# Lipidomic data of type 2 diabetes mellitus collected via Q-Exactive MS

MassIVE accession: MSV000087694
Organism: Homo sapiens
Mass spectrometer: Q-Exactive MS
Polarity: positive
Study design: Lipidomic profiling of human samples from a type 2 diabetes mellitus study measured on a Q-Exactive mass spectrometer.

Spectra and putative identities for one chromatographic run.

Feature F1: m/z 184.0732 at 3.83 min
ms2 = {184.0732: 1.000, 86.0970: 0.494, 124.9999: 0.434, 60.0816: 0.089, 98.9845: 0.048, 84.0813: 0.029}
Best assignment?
The ion is C5H15NO4P+. Possibly formed in the source.
Peaks:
- m/z 60.0816 C3H10N+
- m/z 84.0813 C5H10N+ loss of H5O4P
- m/z 86.0970 C5H12N+ loss of H3PO4
- m/z 98.9845 H4O4P+ loss of C5H11N
- m/z 124.9999 C2H6O4P+ loss of C3H9N
- m/z 184.0732 precursor

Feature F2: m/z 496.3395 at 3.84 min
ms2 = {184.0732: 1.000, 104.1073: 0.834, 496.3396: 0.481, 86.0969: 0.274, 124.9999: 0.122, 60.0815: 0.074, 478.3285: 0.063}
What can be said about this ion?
[M+H]+ of LPC 16:0, C24H50NO7P (rule-based lipid annotation). Branching and the place of the chain on the backbone are not determined.
Peaks:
- m/z 60.0815 C3H10N+
- m/z 86.0969 C5H12N+
- m/z 104.1073 C5H14NO+
- m/z 124.9999 C2H6O4P+
- m/z 184.0732 C5H15NO4P+
- m/z 496.3396 precursor

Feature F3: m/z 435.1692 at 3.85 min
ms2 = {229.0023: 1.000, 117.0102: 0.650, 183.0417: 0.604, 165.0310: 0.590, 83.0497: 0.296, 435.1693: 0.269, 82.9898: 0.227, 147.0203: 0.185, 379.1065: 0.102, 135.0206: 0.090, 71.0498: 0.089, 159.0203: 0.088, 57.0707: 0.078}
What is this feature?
C19H33O7P2+; most likely C19H32O7P2 as [M+H]+. No structure assigned. Class: Benzene and substituted derivatives.
Peaks:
- m/z 57.0707 C4H9+
- m/z 71.0498 C4H7O+
- m/z 82.9898 H4O3P+
- m/z 83.0497 C5H7O+
- m/z 135.0206 C4H8O3P+
- m/z 147.0203 C5H8O3P+
- m/z 159.0203 C6H8O3P+
- m/z 165.0310 C5H10O4P+
- m/z 229.0023 C5H11O6P2+
- m/z 435.1693 precursor
Ranked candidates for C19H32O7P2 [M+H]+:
- CC(C)(C)c1ccc(OP2OCC(CO)(COP(O)O)CO2)c(C(C)(C)C)c1 (in silico): 0.20
- other: 0.80

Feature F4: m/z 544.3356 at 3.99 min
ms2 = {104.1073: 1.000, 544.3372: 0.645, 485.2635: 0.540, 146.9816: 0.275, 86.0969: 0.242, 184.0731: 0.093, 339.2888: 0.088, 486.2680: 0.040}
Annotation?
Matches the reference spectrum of LPC 18:1: C26H52NO7P, ion [M+Na]+. Belongs to lysophosphatidylcholine.
Peaks:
- m/z 86.0969 C5H12N+
- m/z 104.1073 C5H14NO+
- m/z 146.9816 C2H5NaO4P+
- m/z 339.2888 C19H40NaO3+
- m/z 544.3372 precursor

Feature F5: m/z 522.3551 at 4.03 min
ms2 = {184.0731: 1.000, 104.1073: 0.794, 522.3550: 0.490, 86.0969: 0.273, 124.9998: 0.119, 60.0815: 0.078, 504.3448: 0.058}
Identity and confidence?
lysophosphatidylcholine; LPC 18:1; C26H52NO7P; [M+H]+.
Peaks:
- m/z 60.0815 C3H10N+
- m/z 86.0969 C5H12N+
- m/z 104.1073 C5H14NO+
- m/z 124.9998 C2H6O4P+
- m/z 184.0731 C5H15NO4P+
- m/z 504.3448 C26H51NO6P+ loss of H2O
- m/z 522.3550 precursor

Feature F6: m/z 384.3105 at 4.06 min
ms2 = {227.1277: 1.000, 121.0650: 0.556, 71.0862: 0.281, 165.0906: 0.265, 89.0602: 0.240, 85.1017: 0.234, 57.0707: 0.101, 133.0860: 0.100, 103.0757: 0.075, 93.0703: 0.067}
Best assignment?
C22H42NO4+; most likely C22H38O4 as [M+NH4]+. No structure assigned.
Peaks:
- m/z 57.0707 C4H9+
- m/z 71.0862 C5H11+
- m/z 85.1017 C6H13+
- m/z 93.0703 C7H9+
- m/z 103.0757 C5H11O2+
- m/z 121.0650 C8H9O+
- m/z 165.0906 C10H13O2+
- m/z 227.1277 C12H19O4+
Ranked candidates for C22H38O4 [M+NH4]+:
- 2-[2-(2-decoxyethoxy)ethoxy]ethoxybenzene, CCCCCCCCCCOCCOCCOCCOc1ccccc1: 0.12
- other: 0.88

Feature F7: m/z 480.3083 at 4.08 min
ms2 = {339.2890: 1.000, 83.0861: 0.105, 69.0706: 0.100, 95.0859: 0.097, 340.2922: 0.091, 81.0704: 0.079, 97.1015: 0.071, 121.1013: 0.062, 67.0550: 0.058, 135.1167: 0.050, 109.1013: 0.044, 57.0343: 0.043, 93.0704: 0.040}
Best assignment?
[M+H]+ of LPE 18:1, C23H46NO7P (rule-based lipid annotation).
Peaks:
- m/z 57.0343 C3H5O+
- m/z 67.0550 C5H7+
- m/z 69.0706 C5H9+
- m/z 81.0704 C6H9+
- m/z 83.0861 C6H11+
- m/z 93.0704 C7H9+
- m/z 95.0859 C7H11+
- m/z 97.1015 C7H13+
- m/z 109.1013 C8H13+
- m/z 121.1013 C9H13+
- m/z 135.1167 C10H15+

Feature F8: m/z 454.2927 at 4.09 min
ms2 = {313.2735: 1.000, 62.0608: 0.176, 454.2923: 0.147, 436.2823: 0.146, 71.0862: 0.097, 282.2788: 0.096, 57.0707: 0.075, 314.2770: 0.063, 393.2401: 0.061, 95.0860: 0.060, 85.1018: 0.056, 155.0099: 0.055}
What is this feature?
Lipid: LPE 16:0 (C21H44NO7P, [M+H]+).
Peaks:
- m/z 57.0707 C4H9+
- m/z 62.0608 C2H8NO+
- m/z 71.0862 C5H11+
- m/z 85.1018 C6H13+
- m/z 95.0860 C7H11+
- m/z 393.2401 C19H38O6P+ loss of C2H7NO
- m/z 436.2823 C21H43NO6P+ loss of H2O
- m/z 454.2923 precursor

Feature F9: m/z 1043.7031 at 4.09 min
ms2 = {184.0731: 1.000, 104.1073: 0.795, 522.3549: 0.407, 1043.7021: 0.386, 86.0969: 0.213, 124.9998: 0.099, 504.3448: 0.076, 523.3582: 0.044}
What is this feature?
The ion is C52H105N2O14P2+. Class: Glycerophospholipids.
Peaks:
- m/z 86.0969 C5H12N+
- m/z 104.1073 C5H14NO+
- m/z 124.9998 C2H6O4P+
- m/z 184.0731 C5H15NO4P+
- m/z 504.3448 C26H51NO6P+
- m/z 1043.7021 precursor

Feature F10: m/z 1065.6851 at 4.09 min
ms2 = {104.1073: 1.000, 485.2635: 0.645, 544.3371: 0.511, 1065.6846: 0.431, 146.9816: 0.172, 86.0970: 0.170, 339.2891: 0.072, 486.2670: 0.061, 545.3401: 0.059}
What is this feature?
The ion is C52H104N2NaO14P2+. Class: Glycerophospholipids.
Peaks:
- m/z 86.0970 C5H12N+
- m/z 104.1073 C5H14NO+
- m/z 146.9816 C2H5NaO4P+
- m/z 339.2891 C19H40NaO3+
- m/z 1065.6846 precursor

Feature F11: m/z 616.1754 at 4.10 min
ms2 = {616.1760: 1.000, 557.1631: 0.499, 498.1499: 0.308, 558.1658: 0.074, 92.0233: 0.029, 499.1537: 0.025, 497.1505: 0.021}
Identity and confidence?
Not annotated.

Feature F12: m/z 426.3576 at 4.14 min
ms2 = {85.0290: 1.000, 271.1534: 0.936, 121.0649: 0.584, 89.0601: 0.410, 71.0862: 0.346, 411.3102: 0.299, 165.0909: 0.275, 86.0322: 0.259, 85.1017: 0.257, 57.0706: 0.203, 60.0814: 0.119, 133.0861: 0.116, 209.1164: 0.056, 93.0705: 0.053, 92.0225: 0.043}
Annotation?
The ion is C25H48NO4+. Class: Fatty Acyls.
Peaks:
- m/z 57.0706 C4H9+
- m/z 60.0814 C3H10N+
- m/z 71.0862 C5H11+
- m/z 85.0290 C4H5O2+
- m/z 85.1017 C6H13+
- m/z 93.0705 C7H9+
- m/z 121.0649 C8H9O+
- m/z 165.0909 C10H13O2+

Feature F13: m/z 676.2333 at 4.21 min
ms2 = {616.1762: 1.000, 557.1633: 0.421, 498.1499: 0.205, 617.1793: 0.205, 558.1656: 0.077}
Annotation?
Unassigned.

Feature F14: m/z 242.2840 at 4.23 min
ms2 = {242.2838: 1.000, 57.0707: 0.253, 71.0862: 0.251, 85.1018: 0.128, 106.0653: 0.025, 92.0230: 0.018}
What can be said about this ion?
The ion is C16H36N+. Class: Organonitrogen compounds.
Peaks:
- m/z 57.0707 C4H9+
- m/z 71.0862 C5H11+
- m/z 85.1018 C6H13+
- m/z 242.2838 precursor

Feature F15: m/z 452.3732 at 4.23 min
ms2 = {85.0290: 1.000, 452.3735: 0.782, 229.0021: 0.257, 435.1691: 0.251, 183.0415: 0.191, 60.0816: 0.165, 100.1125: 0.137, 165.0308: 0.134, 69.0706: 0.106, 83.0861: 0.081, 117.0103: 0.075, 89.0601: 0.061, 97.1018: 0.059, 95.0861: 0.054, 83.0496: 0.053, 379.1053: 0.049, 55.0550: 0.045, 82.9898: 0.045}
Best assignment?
The ion is C27H50NO4+. Class: Fatty Acyls.
Peaks:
- m/z 55.0550 C4H7+
- m/z 60.0816 C3H10N+
- m/z 69.0706 C5H9+
- m/z 83.0496 C5H7O+
- m/z 83.0861 C6H11+
- m/z 85.0290 C4H5O2+
- m/z 95.0861 C7H11+
- m/z 97.1018 C7H13+
- m/z 100.1125 C6H14N+
- m/z 452.3735 precursor

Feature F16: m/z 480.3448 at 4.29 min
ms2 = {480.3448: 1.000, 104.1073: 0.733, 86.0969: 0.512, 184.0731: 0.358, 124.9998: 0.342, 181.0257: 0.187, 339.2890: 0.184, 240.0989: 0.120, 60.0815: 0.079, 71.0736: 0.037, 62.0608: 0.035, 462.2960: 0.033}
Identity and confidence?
The ion is C24H51NO6P+. Class: Glycerophospholipids.
Peaks:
- m/z 60.0815 C3H10N+
- m/z 62.0608 C2H8NO+
- m/z 86.0969 C5H12N+
- m/z 104.1073 C5H14NO+
- m/z 124.9998 C2H6O4P+
- m/z 181.0257 C5H10O5P+
- m/z 184.0731 C5H15NO4P+
- m/z 480.3448 precursor

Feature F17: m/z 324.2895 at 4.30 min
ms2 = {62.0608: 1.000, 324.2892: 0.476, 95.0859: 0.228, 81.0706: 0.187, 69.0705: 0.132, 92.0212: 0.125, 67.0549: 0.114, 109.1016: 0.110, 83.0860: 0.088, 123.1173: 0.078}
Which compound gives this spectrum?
Lipid NAE 18:2 (C20H37NO2, [M+H]+); chains and positions are not fixed.
Peaks:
- m/z 62.0608 C2H8NO+
- m/z 67.0549 C5H7+
- m/z 69.0705 C5H9+
- m/z 81.0706 C6H9+
- m/z 83.0860 C6H11+
- m/z 95.0859 C7H11+
- m/z 109.1016 C8H13+
- m/z 123.1173 C9H15+
- m/z 324.2892 precursor

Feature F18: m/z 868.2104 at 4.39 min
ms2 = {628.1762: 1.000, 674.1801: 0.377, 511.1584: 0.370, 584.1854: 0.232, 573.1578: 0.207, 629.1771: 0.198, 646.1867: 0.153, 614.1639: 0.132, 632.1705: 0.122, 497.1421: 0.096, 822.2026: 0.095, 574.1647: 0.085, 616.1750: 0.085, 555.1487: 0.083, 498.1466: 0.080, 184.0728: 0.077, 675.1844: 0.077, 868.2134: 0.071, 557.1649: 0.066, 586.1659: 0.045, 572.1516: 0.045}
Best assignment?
Unassigned.

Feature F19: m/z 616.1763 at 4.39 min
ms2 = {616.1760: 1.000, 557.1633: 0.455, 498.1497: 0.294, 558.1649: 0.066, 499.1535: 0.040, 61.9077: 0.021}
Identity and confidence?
Not annotated.

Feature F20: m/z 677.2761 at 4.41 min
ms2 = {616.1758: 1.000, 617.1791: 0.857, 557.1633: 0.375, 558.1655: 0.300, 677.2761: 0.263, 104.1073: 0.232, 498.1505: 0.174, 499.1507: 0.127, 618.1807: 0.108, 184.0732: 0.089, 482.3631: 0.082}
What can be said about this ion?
Unknown.

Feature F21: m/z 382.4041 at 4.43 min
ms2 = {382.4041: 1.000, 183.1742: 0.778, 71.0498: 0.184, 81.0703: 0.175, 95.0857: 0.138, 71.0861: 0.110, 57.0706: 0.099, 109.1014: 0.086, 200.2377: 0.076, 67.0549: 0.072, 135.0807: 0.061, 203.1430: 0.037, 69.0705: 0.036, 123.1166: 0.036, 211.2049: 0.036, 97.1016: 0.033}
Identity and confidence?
The ion is C25H52NO+.
Peaks:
- m/z 57.0706 C4H9+
- m/z 67.0549 C5H7+
- m/z 69.0705 C5H9+
- m/z 71.0498 C4H7O+
- m/z 71.0861 C5H11+
- m/z 81.0703 C6H9+
- m/z 95.0857 C7H11+
- m/z 97.1016 C7H13+
- m/z 109.1014 C8H13+
- m/z 123.1166 C9H15+
- m/z 183.1742 C12H23O+
- m/z 200.2377 C13H30N+
- m/z 382.4041 precursor

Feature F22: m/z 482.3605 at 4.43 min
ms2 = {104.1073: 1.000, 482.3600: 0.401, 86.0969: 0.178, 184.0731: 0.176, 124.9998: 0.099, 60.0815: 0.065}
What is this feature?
C24H52NO6P, seen as [M+H]+: LPC O-16:0. Branching and the place of the chain on the backbone are not determined. (ether lysophosphatidylcholine).
Peaks:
- m/z 60.0815 C3H10N+
- m/z 86.0969 C5H12N+
- m/z 104.1073 C5H14NO+
- m/z 124.9998 C2H6O4P+
- m/z 184.0731 C5H15NO4P+
- m/z 482.3600 precursor

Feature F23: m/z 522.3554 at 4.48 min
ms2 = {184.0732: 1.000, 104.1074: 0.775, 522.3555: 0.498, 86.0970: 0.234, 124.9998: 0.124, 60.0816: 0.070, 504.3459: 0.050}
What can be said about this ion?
LPC 18:1, C26H52NO7P, [M+H]+; lysophosphatidylcholine by its class-specific fragments.
Peaks:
- m/z 60.0816 C3H10N+
- m/z 86.0970 C5H12N+
- m/z 104.1074 C5H14NO+
- m/z 124.9998 C2H6O4P+
- m/z 184.0732 C5H15NO4P+
- m/z 504.3459 C26H51NO6P+ loss of H2O
- m/z 522.3555 precursor

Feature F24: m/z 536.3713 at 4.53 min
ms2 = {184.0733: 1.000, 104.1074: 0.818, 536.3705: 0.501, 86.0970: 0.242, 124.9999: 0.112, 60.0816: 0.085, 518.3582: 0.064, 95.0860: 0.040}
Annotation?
Fragments are those of a lysophosphatidylcholine. Mass fits LPC 19:1, C27H54NO7P, as [M+H]+.
Peaks:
- m/z 60.0816 C3H10N+
- m/z 86.0970 C5H12N+
- m/z 95.0860 C7H11+
- m/z 104.1074 C5H14NO+
- m/z 124.9999 C2H6O4P+
- m/z 184.0733 C5H15NO4P+
- m/z 536.3705 precursor

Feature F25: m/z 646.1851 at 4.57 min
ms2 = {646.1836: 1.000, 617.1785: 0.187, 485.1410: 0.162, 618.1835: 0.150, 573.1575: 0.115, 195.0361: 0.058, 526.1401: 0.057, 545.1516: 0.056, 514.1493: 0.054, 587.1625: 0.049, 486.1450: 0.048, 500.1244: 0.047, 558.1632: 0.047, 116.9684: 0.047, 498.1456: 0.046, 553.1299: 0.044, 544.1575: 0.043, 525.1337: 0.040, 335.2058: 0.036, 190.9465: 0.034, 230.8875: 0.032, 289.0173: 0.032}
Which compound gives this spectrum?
Not annotated.
